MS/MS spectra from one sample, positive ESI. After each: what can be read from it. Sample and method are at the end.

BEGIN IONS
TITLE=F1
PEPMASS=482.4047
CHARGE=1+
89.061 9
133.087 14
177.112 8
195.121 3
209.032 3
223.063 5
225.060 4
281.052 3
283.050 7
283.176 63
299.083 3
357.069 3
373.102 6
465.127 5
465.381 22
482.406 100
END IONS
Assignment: C25H56NO7+; most likely C25H52O7 as [M+NH4]+. No structure assigned. Class: Organooxygen compounds. RT 2.1 min.
Chance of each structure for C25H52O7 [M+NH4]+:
  22% CCCCCCCCCCCCCOCCOCCOCCOCCOCCOCCO
  10% CCCCCCCCCCCC(C)OCCOCCOCCOCCOCCOCCO (in silico)
  68% none of these
Assigned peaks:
  482.406: precursor
  465.381: C25H53O7+ (loss of NH3)
  283.176: C12H27O7+

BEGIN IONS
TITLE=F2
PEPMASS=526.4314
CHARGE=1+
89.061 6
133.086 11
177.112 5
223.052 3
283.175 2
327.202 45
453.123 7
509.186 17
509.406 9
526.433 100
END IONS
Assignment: C27H60NO8+; most likely C27H56O8 as [M+NH4]+. No structure assigned. Class: Organooxygen compounds. RT 2.0 min.
Assigned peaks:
  526.433: precursor
  509.406: C27H57O8+ (loss of NH3)
  327.202: C14H31O8+
  283.175: C12H27O7+

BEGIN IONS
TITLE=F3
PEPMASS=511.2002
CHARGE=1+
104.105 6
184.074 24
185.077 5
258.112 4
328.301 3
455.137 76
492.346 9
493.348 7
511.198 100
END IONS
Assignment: Best formula C27H23FN8O2 as [M+H]+; not identified further. RT 2.0 min.
Assigned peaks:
  511.198: precursor
  455.137: C23H16FN8O2+ (loss of C4H8)

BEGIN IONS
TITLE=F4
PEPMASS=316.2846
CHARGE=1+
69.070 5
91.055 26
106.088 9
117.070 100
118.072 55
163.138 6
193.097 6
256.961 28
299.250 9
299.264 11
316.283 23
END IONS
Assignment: Composition C18H38NO3+; not identified further. RT 1.5 min.
Assigned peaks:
  316.283: precursor
  117.070: C9H9+
  91.055: C7H7+
  69.070: C5H9+

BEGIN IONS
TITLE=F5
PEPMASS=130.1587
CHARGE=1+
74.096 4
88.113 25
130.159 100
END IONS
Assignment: Composition C8H20N+; not identified further. Class: Organonitrogen compounds. RT 1.7 min.
Assigned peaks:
  130.159: precursor
  88.113: C5H14N+ (loss of C3H6)
  74.096: C4H12N+ (loss of C4H8)

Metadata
Run details: method: positive ion mode; run type: pooled QC
Data set: Metabolomics Workbench ST000675 - GNPS - Effects of rosiglitazone treatment on lipid composition
Tags: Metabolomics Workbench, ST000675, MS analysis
